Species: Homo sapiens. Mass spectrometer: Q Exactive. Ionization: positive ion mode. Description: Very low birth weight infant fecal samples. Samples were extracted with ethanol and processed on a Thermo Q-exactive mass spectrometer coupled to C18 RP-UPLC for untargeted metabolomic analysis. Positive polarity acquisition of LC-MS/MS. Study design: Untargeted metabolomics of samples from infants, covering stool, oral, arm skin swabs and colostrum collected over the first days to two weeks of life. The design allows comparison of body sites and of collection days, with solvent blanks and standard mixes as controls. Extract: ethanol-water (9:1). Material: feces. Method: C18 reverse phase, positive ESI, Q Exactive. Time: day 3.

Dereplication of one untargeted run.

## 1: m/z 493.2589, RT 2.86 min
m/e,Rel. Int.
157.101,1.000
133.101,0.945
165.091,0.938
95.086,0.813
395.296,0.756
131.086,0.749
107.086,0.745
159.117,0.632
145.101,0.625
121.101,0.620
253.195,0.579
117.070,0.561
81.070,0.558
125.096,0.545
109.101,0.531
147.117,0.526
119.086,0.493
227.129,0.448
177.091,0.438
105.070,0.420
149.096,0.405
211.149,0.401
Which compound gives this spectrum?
Level 4: C25H42O7 | [M+K]+.
Assigned peaks: 81.070 C6H9+; 95.086 C7H11+; 105.070 C8H9+; 107.086 C8H11+; 109.101 C8H13+; 117.070 C9H9+; 119.086 C9H11+; 121.101 C9H13+; 125.096 C8H13O+; 131.086 C10H11+; 133.101 C10H13+; 145.101 C11H13+; 147.117 C11H15+; 149.096 C10H13O+; 157.101 C12H13+; 159.117 C12H15+; 165.091 C10H13O2+; 177.091 C11H13O2+; 211.149 C16H19+; 227.129 C12H19O4+; 253.195 C19H25+

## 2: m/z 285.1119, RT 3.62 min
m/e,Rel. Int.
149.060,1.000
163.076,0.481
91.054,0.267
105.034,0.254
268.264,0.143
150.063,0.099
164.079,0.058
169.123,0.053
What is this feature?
C17H17O4+; most likely C17H16O4 as [M+H]+. No structure assigned.
Possible structures for C17H16O4 [M+H]+ (probability): 2-(2-phenylacetyl)oxyethyl benzoate, O=C(Cc1ccccc1)OCCOC(=O)c1ccccc1: 49%; not listed: 51%
Assigned peaks: 91.054 C7H7+; 105.034 C7H5O+; 149.060 C9H9O2+; 163.076 C10H11O2+

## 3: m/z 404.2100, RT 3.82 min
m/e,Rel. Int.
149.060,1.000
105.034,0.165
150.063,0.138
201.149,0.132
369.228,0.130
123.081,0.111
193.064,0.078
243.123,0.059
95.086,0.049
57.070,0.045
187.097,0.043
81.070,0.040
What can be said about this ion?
C22H30NO6+; most likely C22H26O6 as [M+NH4]+. No structure assigned.
Assigned peaks: 57.070 C4H9+; 81.070 C6H9+; 95.086 C7H11+; 105.034 C7H5O+; 123.081 C8H11O+; 149.060 C9H9O2+; 187.097 C9H15O4+; 193.064 C14H9O+; 201.149 C11H21O3+; 243.123 C12H19O5+

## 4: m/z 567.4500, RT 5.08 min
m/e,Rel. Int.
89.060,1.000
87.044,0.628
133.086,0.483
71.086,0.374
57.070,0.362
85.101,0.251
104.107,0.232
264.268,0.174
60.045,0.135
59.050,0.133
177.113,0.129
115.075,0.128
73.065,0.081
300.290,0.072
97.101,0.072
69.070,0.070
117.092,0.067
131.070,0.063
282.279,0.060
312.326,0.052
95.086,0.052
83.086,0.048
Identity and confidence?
C30H63O9+; most likely C30H62O9 as [M+H]+. No structure assigned.
Possible structures for C30H62O9 [M+H]+ (probability): CCCCCCCCCCCCCCOCCOCCOCCOCCOCCOCCOCCOCCO: 51%; not listed: 49%
Assigned peaks: 57.070 C4H9+; 59.050 C3H7O+; 69.070 C5H9+; 71.086 C5H11+; 73.065 C4H9O+; 83.086 C6H11+; 85.101 C6H13+; 87.044 C4H7O2+; 89.060 C4H9O2+; 95.086 C7H11+; 97.101 C7H13+; 115.075 C6H11O2+; 117.092 C6H13O2+; 131.070 C6H11O3+; 133.086 C6H13O3+; 177.113 C8H17O4+

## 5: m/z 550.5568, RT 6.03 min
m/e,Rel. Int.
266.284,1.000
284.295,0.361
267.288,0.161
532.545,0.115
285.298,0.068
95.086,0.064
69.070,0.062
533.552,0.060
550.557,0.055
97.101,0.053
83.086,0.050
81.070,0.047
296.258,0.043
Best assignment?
Ion formula C36H72NO2+; adduct and structure open.
Assigned peaks: 69.070 C5H9+; 81.070 C6H9+; 83.086 C6H11+; 95.086 C7H11+; 97.101 C7H13+; 266.284 C18H36N+; 284.295 C18H38NO+; 296.258 C18H34NO2+; 532.545 C36H70NO+ (H2O lost); 550.557 precursor

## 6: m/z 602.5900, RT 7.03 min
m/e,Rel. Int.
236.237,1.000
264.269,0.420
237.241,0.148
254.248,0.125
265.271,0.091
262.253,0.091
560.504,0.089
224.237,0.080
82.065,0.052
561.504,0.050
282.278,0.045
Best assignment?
[M+H-H2O]+ of Cer 40:2;O2, C40H77NO3 (rule-based lipid annotation).
Assigned peaks: 82.065 C5H8N+; 224.237 C15H30N+; 236.237 C16H30N+; 254.248 C16H32NO+; 262.253 C18H32N+; 264.269 C18H34N+; 282.278 C18H36NO+

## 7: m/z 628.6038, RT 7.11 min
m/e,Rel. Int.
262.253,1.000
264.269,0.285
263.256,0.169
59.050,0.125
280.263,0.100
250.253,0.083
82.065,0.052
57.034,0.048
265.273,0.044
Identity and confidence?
Ion formula C42H78NO2+; adduct and structure open.
Assigned peaks: 57.034 C3H5O+; 59.050 C3H7O+; 82.065 C5H8N+; 250.253 C17H32N+; 262.253 C18H32N+; 264.269 C18H34N+; 280.263 C18H34NO+

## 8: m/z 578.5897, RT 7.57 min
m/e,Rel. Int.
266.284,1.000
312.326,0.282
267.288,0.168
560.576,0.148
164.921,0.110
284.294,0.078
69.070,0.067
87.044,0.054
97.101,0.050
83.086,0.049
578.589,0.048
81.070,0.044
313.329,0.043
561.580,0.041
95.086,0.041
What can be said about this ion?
Ion formula C38H76NO2+; adduct and structure open.
Possible structures for C38H75NO2 [M+H]+ (probability): N-[(E,2S,3R)-3-hydroxyoctadec-4-en-2-yl]icosanamide, CCCCCCCCCCCCCC=CC(O)C(C)NC(=O)CCCCCCCCCCCCCCCCCCC: 22%; not listed: 78%
Assigned peaks: 69.070 C5H9+; 81.070 C6H9+; 83.086 C6H11+; 87.044 C4H7O2+; 95.086 C7H11+; 97.101 C7H13+; 266.284 C18H36N+; 284.294 C18H38NO+; 312.326 C20H42NO+; 560.576 C38H74NO+ (H2O lost); 578.589 precursor
